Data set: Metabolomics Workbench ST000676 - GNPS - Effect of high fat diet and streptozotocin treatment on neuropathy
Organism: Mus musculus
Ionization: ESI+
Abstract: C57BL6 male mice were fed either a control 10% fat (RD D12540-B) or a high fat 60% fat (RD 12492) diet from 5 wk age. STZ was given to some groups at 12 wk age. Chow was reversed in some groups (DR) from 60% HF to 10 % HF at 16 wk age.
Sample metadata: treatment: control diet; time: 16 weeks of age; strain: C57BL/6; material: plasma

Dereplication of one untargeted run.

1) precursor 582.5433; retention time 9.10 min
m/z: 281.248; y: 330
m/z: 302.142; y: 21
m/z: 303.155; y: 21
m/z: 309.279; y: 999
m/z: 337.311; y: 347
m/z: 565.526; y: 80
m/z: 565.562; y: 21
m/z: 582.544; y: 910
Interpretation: C36H72NO4+; most likely C36H68O4 as [M+NH4]+. No structure assigned. (p = 0.99).
Peak assignments: 582.544: precursor; 337.311: C22H41O2+; 309.279: C20H37O2+; 281.248: C18H33O2+

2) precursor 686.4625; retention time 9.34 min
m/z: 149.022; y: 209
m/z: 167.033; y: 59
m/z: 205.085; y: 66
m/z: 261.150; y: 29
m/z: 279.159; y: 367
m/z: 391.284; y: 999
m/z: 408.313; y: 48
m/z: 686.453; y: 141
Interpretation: Ion formula C40H64NO8+; adduct and structure open. Another ion of the same compound would help confirm this. (p = 0.91).
Peak assignments: 408.313: C24H42NO4+; 391.284: C24H39O4+; 279.159: C16H23O4+; 205.085: C12H13O3+; 167.033: C8H7O4+; 149.022: C8H5O3+

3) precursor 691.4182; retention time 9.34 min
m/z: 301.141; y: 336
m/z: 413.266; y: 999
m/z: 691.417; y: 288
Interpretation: Ion formula C40H60NaO8+; adduct and structure open. (p = 0.93).
Peak assignments: 691.417: precursor; 301.141: C16H22NaO4+

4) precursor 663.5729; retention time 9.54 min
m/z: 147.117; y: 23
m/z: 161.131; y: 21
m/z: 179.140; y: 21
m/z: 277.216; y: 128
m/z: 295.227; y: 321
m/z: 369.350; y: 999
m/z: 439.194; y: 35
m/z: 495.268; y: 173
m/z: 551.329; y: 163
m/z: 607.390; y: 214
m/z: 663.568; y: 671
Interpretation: C45H75O3+; most likely C45H74O3 as [M+H]+. No structure assigned. (p = 0.96).
Peak assignments: 663.568: precursor; 369.350: C27H45+; 295.227: C18H31O3+; 277.216: C18H29O2+

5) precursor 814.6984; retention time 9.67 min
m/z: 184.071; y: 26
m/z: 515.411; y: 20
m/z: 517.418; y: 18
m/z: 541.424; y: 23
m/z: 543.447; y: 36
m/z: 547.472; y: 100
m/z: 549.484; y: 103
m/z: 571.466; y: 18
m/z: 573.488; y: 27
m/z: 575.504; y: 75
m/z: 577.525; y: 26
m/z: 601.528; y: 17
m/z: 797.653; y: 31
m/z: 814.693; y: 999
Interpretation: Ion formula C51H92NO6+; adduct and structure open. (p = 0.98).
Peak assignments: 814.693: precursor; 575.504: C37H67O4+; 573.488: C37H65O4+; 549.484: C35H65O4+; 547.472: C35H63O4+; 541.424: C35H57O4+; 515.411: C33H55O4+

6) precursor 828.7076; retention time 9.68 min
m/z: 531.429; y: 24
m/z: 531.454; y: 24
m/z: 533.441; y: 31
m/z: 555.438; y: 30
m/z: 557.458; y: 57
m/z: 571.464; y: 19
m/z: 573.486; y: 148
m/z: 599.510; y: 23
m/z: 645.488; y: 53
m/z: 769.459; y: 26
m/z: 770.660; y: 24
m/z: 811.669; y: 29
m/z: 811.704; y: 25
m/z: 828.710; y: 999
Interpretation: Ion formula C52H94NO6+; adduct and structure open. (p = 0.98).
Peak assignments: 828.710: precursor; 811.704: C52H93NO5+•; 573.486: C37H65O4+; 557.458: C36H61O4+; 555.438: C36H59O4+; 533.441: C33H59NO4+•; 531.429: C33H57NO4+•

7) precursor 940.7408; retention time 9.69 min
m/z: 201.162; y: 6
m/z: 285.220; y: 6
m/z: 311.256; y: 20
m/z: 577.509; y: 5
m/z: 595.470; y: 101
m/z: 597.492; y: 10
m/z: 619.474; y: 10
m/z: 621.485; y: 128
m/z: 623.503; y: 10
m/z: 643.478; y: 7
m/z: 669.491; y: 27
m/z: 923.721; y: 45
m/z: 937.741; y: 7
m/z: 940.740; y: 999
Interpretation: Level 3: TG 58:12 | C61H94O6 | [M+NH4]+.
Peak assignments: 940.740: precursor; 669.491: C45H65O4+; 623.503: C41H67O4+; 621.485: C41H65O4+; 619.474: C41H63O4+; 595.470: C39H63O4+; 285.220: C20H29O+; 201.162: C15H21+

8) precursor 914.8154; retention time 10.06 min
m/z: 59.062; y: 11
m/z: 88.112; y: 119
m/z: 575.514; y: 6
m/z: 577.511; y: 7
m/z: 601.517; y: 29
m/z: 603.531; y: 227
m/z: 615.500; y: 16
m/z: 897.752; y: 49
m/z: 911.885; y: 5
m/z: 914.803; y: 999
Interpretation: Ion formula C58H108NO6+; adduct and structure open. (p = 0.99).
Peak assignments: 615.500: C39H67O5+; 603.531: C39H71O4+; 601.517: C39H69O4+

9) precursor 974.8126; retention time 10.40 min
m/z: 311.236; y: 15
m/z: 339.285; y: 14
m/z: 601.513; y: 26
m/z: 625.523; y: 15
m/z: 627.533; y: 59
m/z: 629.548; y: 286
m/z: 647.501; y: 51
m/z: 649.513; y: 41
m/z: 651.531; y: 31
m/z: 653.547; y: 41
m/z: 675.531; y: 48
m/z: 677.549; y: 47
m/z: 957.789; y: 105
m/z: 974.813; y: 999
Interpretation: Lipid: TG 60:9 (C63H104O6, [M+NH4]+).
Peak assignments: 974.813: precursor; 957.789: C63H105O6+ loss of NH3; 677.549: C45H73O4+; 675.531: C45H71O4+; 653.547: C43H73O4+; 651.531: C43H71O4+; 647.501: C43H67O4+; 629.548: C41H73O4+; 627.533: C41H71O4+; 311.236: C22H31O+

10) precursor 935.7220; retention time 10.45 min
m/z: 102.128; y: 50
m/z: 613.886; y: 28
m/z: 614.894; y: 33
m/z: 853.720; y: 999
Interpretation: No annotation.

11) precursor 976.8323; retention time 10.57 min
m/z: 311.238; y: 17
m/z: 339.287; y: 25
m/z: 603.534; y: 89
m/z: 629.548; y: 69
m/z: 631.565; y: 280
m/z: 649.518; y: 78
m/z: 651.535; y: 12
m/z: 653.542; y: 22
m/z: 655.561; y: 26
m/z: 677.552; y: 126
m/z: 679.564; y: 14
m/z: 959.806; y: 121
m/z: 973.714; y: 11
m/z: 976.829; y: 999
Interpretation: triacylglycerol; TG 60:8; C63H106O6; [M+NH4]+.
Peak assignments: 976.829: precursor; 959.806: C63H107O6+ loss of NH3; 679.564: C45H75O4+; 677.552: C45H73O4+; 651.535: C43H71O4+; 649.518: C43H69O4+; 631.565: C41H75O4+; 629.548: C41H73O4+; 603.534: C39H71O4+; 311.238: C22H31O+

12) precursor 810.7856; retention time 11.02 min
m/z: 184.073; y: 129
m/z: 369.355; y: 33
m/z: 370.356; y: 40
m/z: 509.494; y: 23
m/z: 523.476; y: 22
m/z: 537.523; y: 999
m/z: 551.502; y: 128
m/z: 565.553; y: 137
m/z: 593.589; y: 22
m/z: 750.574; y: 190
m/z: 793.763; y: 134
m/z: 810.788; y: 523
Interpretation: Tentative composition C51H104NO5+.
Peak assignments: 810.788: precursor; 793.763: C51H101O5+ loss of NH3; 565.553: C37H73O3+; 537.523: C35H69O3+
